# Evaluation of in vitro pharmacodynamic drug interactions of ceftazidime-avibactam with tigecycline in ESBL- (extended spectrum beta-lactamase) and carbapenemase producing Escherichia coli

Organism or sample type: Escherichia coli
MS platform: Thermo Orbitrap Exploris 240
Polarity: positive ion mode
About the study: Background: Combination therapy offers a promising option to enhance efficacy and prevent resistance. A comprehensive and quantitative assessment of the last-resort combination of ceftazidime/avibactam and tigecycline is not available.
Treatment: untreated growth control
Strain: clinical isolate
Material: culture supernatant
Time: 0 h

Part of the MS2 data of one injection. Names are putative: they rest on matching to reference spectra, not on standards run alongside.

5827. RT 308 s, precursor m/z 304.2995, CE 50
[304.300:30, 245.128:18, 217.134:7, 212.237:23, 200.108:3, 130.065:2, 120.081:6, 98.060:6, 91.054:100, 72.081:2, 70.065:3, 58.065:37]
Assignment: Benzododecinium, CCCCCCCCCCCC[N+](C)(C)Cc1ccccc1 or a close isomer (C21H38N, [M]+). Likely class: Benzene and substituted derivatives.
Chance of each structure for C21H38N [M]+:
Benzododecinium, CCCCCCCCCCCC[N+](C)(C)Cc1ccccc1 (0.98)
none of these (0.02)
Annotated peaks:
m/z 58.065 C3H8N+
m/z 91.054 C7H7+
m/z 120.081 C8H10N+
m/z 212.237 C14H30N+ (loss of C7H8)
m/z 304.300 precursor

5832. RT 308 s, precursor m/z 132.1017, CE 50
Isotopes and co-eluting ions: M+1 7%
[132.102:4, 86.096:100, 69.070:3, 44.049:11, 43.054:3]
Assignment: Level 3: C6H13NO2 | [M+H]+ | Leucine or isomer | CC(C)CC(N)C(=O)O The spectrum does not separate it from Norleucine (CCCCC(N)C(=O)O). Class: Carboxylic acids and derivatives.
Annotated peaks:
m/z 43.054 C3H7+ (loss of C3H7NO2)
m/z 44.049 C2H6N+ (loss of C4H8O2)
m/z 69.070 C5H9+ (loss of CH5NO2)
m/z 86.096 C5H12N+ (loss of CH2O2)
m/z 132.102 precursor

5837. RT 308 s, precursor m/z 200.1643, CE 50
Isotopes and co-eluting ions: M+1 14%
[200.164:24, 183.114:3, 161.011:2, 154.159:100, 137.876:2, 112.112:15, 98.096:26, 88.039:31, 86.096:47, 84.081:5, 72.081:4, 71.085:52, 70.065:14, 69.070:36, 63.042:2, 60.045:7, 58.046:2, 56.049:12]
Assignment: C11H22NO2+; most likely C11H21NO2 as [M+H]+. No structure assigned.
Annotated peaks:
m/z 56.049 C3H6N+
m/z 60.045 C2H6NO+
m/z 69.070 C5H9+
m/z 70.065 C4H8N+
m/z 71.085 C5H11+
m/z 84.081 C5H10N+
m/z 86.096 C5H12N+
m/z 88.039 C3H6NO2+
m/z 98.096 C6H12N+
m/z 112.112 C7H14N+ (loss of C4H8O2)
m/z 154.159 C10H20N+ (loss of CH2O2)
m/z 200.164 precursor

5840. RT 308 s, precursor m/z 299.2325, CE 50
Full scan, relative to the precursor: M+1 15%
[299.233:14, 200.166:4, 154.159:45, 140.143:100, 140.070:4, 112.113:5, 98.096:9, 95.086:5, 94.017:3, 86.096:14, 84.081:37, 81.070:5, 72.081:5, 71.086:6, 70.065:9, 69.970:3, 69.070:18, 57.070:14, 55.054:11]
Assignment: C16H31N2O3+; most likely C16H30N2O3 as [M+H]+. No structure assigned. Likely class: Carboxylic acids and derivatives.
Chance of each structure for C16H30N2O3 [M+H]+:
CC(C)CC(NC(=O)C(C(C)C)N1CCCCC1)C(=O)O (0.07)
CCC(C)C(NC(=O)C(C(C)C)N1CCCCC1)C(=O)O (in silico) (0.07)
none of these (0.86)
Annotated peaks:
m/z 55.054 C4H7+
m/z 57.070 C4H9+
m/z 69.070 C5H9+
m/z 70.065 C4H8N+
m/z 71.086 C5H11+
m/z 72.081 C4H10N+
m/z 81.070 C6H9+
m/z 84.081 C5H10N+
m/z 86.096 C5H12N+
m/z 95.086 C7H11+
m/z 98.096 C6H12N+
m/z 112.113 C7H14N+
m/z 140.070 C7H10NO2+
m/z 140.143 C9H18N+
m/z 154.159 C10H20N+
m/z 299.233 precursor

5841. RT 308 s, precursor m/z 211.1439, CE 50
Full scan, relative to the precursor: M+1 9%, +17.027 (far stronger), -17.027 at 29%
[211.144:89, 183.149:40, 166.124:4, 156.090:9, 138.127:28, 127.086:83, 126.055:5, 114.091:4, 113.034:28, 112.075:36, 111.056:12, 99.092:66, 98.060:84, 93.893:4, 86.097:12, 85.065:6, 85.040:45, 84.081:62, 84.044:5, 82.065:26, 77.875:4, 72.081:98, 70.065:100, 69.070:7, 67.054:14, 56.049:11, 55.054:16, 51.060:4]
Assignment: C11H19N2O2+; most likely C11H18N2O2 as [M+H]+. No structure assigned. Likely class: Carboxylic acids and derivatives.
Annotated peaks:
m/z 55.054 C4H7+
m/z 56.049 C3H6N+
m/z 67.054 C5H7+
m/z 69.070 C5H9+
m/z 70.065 C4H8N+
m/z 72.081 C4H10N+
m/z 82.065 C5H8N+
m/z 84.044 C4H6NO+
m/z 84.081 C5H10N+
m/z 85.040 C3H5N2O+
m/z 85.065 C5H9O+
m/z 86.097 C5H12N+
m/z 98.060 C5H8NO+
m/z 99.092 C5H11N2+
m/z 111.056 C5H7N2O+
m/z 112.075 C6H10NO+ (loss of C5H9NO)
m/z 113.034 C4H5N2O2+ (loss of C7H14)
m/z 114.091 C6H12NO+ (loss of C5H7NO)
m/z 126.055 C6H8NO2+ (loss of C5H11N)
m/z 127.086 C6H11N2O+ (loss of C5H8O)
m/z 138.127 C9H16N+ (loss of C2H3NO2)
m/z 183.149 C10H19N2O+ (loss of CO)
m/z 211.144 precursor

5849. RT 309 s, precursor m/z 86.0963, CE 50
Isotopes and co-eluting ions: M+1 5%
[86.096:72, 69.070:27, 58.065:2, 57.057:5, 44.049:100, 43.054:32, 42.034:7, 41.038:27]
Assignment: The ion is C5H12N+.
Annotated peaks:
m/z 41.038 C3H5+ (loss of C2H7N)
m/z 42.034 C2H4N+ (loss of C3H8)
m/z 43.054 C3H7+ (loss of C2H5N)
m/z 44.049 C2H6N+ (loss of C3H6)
m/z 69.070 C5H9+ (loss of NH3)
m/z 86.096 precursor

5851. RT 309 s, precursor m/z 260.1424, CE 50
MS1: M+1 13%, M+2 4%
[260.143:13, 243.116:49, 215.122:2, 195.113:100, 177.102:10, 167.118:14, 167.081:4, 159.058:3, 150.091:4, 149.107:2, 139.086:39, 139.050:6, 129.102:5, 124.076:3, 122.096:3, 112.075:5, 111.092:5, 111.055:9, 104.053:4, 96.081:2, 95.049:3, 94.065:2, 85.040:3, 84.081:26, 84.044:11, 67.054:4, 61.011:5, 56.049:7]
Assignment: C11H22N3O2S+; most likely C11H21N3O2S as [M+H]+. No structure assigned.
Annotated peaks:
m/z 56.049 C3H6N+
m/z 61.011 C2H5S+
m/z 84.044 C4H6NO+
m/z 84.081 C5H10N+
m/z 111.055 C5H7N2O+
m/z 111.092 C6H11N2+
m/z 112.075 C6H10NO+
m/z 129.102 C6H13N2O+
m/z 139.050 C6H7N2O2+
m/z 139.086 C7H11N2O+
m/z 167.118 C9H15N2O+ (loss of C2H7NOS)
m/z 177.102 C10H13N2O+ (loss of CH9NOS)
m/z 195.113 C10H15N2O2+ (loss of CH7NS)
m/z 243.116 C11H19N2O2S+ (loss of NH3)
m/z 260.143 precursor

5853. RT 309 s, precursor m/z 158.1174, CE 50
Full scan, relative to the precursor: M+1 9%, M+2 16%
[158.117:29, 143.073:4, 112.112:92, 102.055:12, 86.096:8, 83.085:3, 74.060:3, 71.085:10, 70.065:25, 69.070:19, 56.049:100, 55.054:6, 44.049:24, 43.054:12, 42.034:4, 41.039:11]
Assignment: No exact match. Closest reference: Azepane-2-carboxylic acid, O=C(O)C1CCCCCN1 ([M+H]+ 144.1019), shifted by +14.0157 (+CH2). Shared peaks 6, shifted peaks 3. So [M+H]+ of C8H15NO2. Reads as one more CH2 (methylated form or homolog). The formula is firmer than the structure.
Annotated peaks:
m/z 41.039 C3H5+
m/z 42.034 C2H4N+
m/z 43.054 C3H7+
m/z 44.049 C2H6N+
m/z 55.054 C4H7+
m/z 56.049 C3H6N+
m/z 69.070 C5H9+ (loss of C3H7NO2)
m/z 70.065 C4H8N+ (loss of C4H8O2)
m/z 83.085 C6H11+ (loss of C2H5NO2)
m/z 112.112 C7H14N+ (loss of CH2O2)
m/z 158.117 precursor

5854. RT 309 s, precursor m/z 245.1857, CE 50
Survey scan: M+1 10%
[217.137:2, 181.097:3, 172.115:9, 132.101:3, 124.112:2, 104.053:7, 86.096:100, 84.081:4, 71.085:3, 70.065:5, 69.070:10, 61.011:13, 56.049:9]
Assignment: C12H25N2O3+; most likely C12H24N2O3 as [M+H]+. No structure assigned. Likely class: Carboxylic acids and derivatives.
Annotated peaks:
m/z 56.049 C3H6N+
m/z 69.070 C5H9+
m/z 70.065 C4H8N+
m/z 84.081 C5H10N+
m/z 86.096 C5H12N+

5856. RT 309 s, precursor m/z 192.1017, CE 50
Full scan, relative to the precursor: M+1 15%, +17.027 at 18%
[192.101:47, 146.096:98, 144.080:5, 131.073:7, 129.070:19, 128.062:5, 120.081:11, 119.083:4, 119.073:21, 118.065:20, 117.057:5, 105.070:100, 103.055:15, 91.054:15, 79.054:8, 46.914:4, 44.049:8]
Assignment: The ion is C11H14NO2+.
Annotated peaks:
m/z 44.049 C2H6N+
m/z 79.054 C6H7+
m/z 91.054 C7H7+
m/z 103.055 C8H7+ (loss of C3H7NO2)
m/z 105.070 C8H9+ (loss of C3H5NO2)
m/z 118.065 C8H8N+ (loss of C3H6O2)
m/z 119.073 C8H9N+•
m/z 120.081 C8H10N+ (loss of C3H4O2)
m/z 129.070 C10H9+ (loss of CH5NO2)
m/z 144.080 C10H10N+ (loss of CH4O2)
m/z 146.096 C10H12N+ (loss of CH2O2)
m/z 192.101 precursor

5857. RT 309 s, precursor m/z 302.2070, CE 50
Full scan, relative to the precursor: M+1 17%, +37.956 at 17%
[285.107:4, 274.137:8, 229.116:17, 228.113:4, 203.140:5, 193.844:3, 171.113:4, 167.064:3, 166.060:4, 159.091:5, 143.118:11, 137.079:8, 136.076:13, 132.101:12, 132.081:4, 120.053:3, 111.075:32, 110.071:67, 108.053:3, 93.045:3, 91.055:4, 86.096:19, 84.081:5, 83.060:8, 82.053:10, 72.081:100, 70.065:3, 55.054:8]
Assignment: C14H28N3O4+; most likely C14H27N3O4 as [M+H]+. No structure assigned. Likely class: Polypeptides.
Chance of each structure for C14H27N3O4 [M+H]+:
Val-Ala-Ile, CCC(C)C(NC(=O)C(C)NC(=O)C(N)C(C)C)C(=O)O (0.22)
Val-Ala-Leu, CC(C)CC(NC(=O)C(C)NC(=O)C(N)C(C)C)C(=O)O (0.11)
none of these (0.67)
Annotated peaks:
m/z 55.054 C4H7+
m/z 72.081 C4H10N+
m/z 83.060 C4H7N2+
m/z 84.081 C5H10N+
m/z 86.096 C5H12N+
m/z 91.055 C7H7+
m/z 110.071 C5H8N3+
m/z 132.101 C6H14NO2+
m/z 136.076 C8H10NO+
m/z 143.118 C7H15N2O+
m/z 159.091 C10H11N2+

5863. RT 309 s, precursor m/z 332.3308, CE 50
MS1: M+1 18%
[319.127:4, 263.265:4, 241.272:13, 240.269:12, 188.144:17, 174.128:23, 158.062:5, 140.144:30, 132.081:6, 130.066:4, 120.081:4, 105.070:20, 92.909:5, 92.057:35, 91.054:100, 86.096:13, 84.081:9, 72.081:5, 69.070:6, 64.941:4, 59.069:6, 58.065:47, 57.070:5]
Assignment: The ion is C23H42N+. Likely class: Benzene and substituted derivatives.
Annotated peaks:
m/z 57.070 C4H9+
m/z 58.065 C3H8N+
m/z 69.070 C5H9+
m/z 72.081 C4H10N+
m/z 84.081 C5H10N+
m/z 86.096 C5H12N+
m/z 91.054 C7H7+
m/z 105.070 C8H9+
m/z 120.081 C8H10N+
m/z 140.144 C9H18N+
m/z 240.269 C16H34N+ (loss of C7H8)

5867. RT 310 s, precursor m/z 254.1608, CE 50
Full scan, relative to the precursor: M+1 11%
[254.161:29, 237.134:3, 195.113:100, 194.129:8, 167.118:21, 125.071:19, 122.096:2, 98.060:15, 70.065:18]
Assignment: The ion is C11H20N5O2+. Likely class: Carboxylic acids and derivatives.
Annotated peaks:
m/z 70.065 C4H8N+
m/z 98.060 C5H8NO+
m/z 125.071 C6H9N2O+
m/z 167.118 C9H15N2O+ (loss of C2H5N3O)
m/z 194.129 C10H16N3O+ (loss of CH4N2O)
m/z 195.113 C10H15N2O2+ (loss of CH5N3)
m/z 254.161 precursor

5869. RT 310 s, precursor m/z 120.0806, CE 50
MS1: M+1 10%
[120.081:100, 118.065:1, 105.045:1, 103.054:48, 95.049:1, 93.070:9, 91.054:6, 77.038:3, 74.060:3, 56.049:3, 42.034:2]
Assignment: The ion is C8H10N+. Possibly formed in the source.
Annotated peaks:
m/z 56.049 C3H6N+ (loss of C5H4)
m/z 77.038 C6H5+ (loss of C2H5N)
m/z 91.054 C7H7+ (loss of CH3N)
m/z 93.070 C7H9+ (loss of HCN)
m/z 103.054 C8H7+ (loss of NH3)
m/z 120.081 precursor

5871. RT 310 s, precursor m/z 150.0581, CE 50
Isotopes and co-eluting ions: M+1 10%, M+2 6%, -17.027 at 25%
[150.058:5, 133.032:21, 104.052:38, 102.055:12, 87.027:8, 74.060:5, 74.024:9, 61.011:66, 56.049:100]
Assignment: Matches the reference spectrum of Methionine. Formula C5H11NO2S, ion [M+H]+, structure CSCCC(N)C(=O)O. Compound class: Organic acids and derivatives > Carboxylic acids and derivatives.
Annotated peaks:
m/z 56.049 C3H6N+ (loss of C2H6O2S)
m/z 61.011 C2H5S+ (loss of C3H7NO2)
m/z 74.024 C2H4NO2+ (loss of C3H8S)
m/z 74.060 C3H8NO+ (loss of C2H4OS)
m/z 87.027 C4H7S+ (loss of CH5NO2)
m/z 102.055 C4H8NO2+ (loss of CH4S)
m/z 104.052 C4H10NS+ (loss of CH2O2)
m/z 133.032 C5H9O2S+ (loss of NH3)
m/z 150.058 precursor

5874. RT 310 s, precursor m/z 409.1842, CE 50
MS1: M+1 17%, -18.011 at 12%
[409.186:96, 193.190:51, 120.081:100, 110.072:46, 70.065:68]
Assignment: C17H30KN4O5+; most likely C17H30N4O5 as [M+K]+. No structure assigned. Likely class: Polypeptides. Another ion of the same compound would help confirm this.
Annotated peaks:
m/z 70.065 C4H8N+
m/z 110.072 C5H8N3+
m/z 120.081 C8H10N+
m/z 409.186 precursor

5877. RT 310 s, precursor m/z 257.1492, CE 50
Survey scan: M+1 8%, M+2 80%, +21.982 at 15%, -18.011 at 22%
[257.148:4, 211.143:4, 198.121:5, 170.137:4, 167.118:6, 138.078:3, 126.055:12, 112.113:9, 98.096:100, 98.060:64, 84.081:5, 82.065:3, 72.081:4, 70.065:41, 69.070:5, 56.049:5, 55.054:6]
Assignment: The ion is C12H21N2O4+. Likely class: Carboxylic acids and derivatives.
Chance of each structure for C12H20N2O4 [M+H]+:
CCC(C)C(NC(=O)C1CCCN1C=O)C(=O)O (in silico) (0.06)
CC(C)CC(NC(=O)C1CCCN1C=O)C(=O)O (in silico) (0.04)
none of these (0.90)
Annotated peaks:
m/z 55.054 C4H7+
m/z 56.049 C3H6N+
m/z 69.070 C5H9+
m/z 70.065 C4H8N+
m/z 84.081 C5H10N+
m/z 98.060 C5H8NO+
m/z 98.096 C6H12N+
m/z 112.113 C7H14N+
m/z 126.055 C6H8NO2+
m/z 167.118 C9H15N2O+ (loss of C3H6O3)
m/z 257.148 precursor

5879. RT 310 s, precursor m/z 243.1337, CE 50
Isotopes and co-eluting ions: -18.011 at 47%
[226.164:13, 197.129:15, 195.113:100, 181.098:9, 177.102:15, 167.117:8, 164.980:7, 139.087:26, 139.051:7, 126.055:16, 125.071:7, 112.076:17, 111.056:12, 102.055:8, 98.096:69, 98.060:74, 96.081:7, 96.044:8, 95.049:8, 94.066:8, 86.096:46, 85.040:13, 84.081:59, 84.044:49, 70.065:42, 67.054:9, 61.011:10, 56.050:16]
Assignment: The ion is C11H19N2O4+.
Annotated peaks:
m/z 56.050 C3H6N+
m/z 67.054 C5H7+
m/z 70.065 C4H8N+
m/z 84.044 C4H6NO+
m/z 84.081 C5H10N+
m/z 85.040 C3H5N2O+
m/z 86.096 C5H12N+
m/z 94.066 C6H8N+
m/z 95.049 C6H7O+
m/z 96.044 C5H6NO+
m/z 96.081 C6H10N+
m/z 98.060 C5H8NO+
m/z 98.096 C6H12N+
m/z 102.055 C4H8NO2+
m/z 111.056 C5H7N2O+
m/z 112.076 C6H10NO+
m/z 125.071 C6H9N2O+
m/z 126.055 C6H8NO2+
m/z 139.051 C6H7N2O2+
m/z 139.087 C7H11N2O+
m/z 167.117 C9H15N2O+ (loss of C2H4O3)
m/z 177.102 C10H13N2O+ (loss of CH6O3)
m/z 181.098 C9H13N2O2+ (loss of C2H6O2)
m/z 195.113 C10H15N2O2+ (loss of CH4O2)
m/z 197.129 C10H17N2O2+ (loss of CH2O2)

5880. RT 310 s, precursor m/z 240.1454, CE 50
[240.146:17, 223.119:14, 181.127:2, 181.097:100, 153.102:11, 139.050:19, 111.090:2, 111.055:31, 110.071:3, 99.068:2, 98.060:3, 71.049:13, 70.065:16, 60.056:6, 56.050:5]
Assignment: The ion is C10H18N5O2+.
Annotated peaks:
m/z 56.050 C3H6N+
m/z 70.065 C4H8N+
m/z 71.049 C4H7O+
m/z 111.055 C5H7N2O+
m/z 139.050 C6H7N2O2+
m/z 153.102 C8H13N2O+ (loss of C2H5N3O)
m/z 181.097 C9H13N2O2+ (loss of CH5N3)
m/z 223.119 C10H15N4O2+ (loss of NH3)
m/z 240.146 precursor

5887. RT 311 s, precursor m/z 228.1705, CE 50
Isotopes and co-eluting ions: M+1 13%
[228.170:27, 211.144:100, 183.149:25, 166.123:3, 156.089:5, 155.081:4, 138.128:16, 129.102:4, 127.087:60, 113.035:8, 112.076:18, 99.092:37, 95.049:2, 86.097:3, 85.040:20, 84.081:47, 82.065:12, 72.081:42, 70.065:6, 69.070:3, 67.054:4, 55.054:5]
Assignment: The ion is C11H22N3O2+. Likely class: Carboxylic acids and derivatives.
Chance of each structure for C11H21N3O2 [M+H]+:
3-(4-aminobutyl)-6-propan-2-ylpiperazine-2,5-dione, CC(C)C1NC(=O)C(CCCCN)NC1=O (in silico) (0.10)
none of these (0.90)
Annotated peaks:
m/z 55.054 C4H7+
m/z 70.065 C4H8N+
m/z 72.081 C4H10N+
m/z 82.065 C5H8N+
m/z 84.081 C5H10N+
m/z 85.040 C3H5N2O+
m/z 99.092 C5H11N2+
m/z 112.076 C6H10NO+
m/z 113.035 C4H5N2O2+
m/z 127.087 C6H11N2O+
m/z 138.128 C9H16N+ (loss of C2H6N2O2)
m/z 183.149 C10H19N2O+ (loss of CH3NO)
m/z 211.144 C11H19N2O2+ (loss of NH3)
m/z 228.170 precursor

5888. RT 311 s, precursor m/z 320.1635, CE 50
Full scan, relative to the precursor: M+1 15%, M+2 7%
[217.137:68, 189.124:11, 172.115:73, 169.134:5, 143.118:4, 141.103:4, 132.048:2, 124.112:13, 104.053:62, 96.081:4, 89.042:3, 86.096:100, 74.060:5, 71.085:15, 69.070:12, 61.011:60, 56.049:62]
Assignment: C13H26N3O4S+; most likely C13H25N3O4S as [M+H]+. No structure assigned. Likely class: Carboxylic acids and derivatives.
Chance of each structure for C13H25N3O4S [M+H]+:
Met-Ile-Gly, CCC(C)C(NC(=O)C(N)CCSC)C(=O)NCC(=O)O (0.35)
Met-Leu-Gly, CSCCC(N)C(=O)NC(CC(C)C)C(=O)NCC(=O)O (0.08)
none of these (0.57)
Annotated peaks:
m/z 56.049 C3H6N+
m/z 61.011 C2H5S+
m/z 69.070 C5H9+
m/z 71.085 C5H11+
m/z 74.060 C3H8NO+
m/z 86.096 C5H12N+
m/z 104.053 C4H10NS+
m/z 124.112 C8H14N+
m/z 143.118 C7H15N2O+
m/z 169.134 C9H17N2O+
m/z 172.115 C9H18NS+
m/z 189.124 C8H17N2O3+
m/z 217.137 C10H21N2OS+

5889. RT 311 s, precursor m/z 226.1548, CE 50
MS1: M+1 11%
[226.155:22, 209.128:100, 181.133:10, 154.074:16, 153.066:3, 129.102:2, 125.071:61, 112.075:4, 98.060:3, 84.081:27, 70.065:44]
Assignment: C11H20N3O2+; most likely C11H19N3O2 as [M+H]+. No structure assigned. Likely class: Carboxylic acids and derivatives.
Chance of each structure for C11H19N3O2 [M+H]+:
NCCCCC1NC(=O)C2CCCN2C1=O (0.30)
none of these (0.70)
Annotated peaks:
m/z 70.065 C4H8N+
m/z 84.081 C5H10N+
m/z 112.075 C6H10NO+
m/z 125.071 C6H9N2O+
m/z 154.074 C7H10N2O2+•
m/z 181.133 C10H17N2O+ (loss of CH3NO)
m/z 209.128 C11H17N2O2+ (loss of NH3)
m/z 226.155 precursor
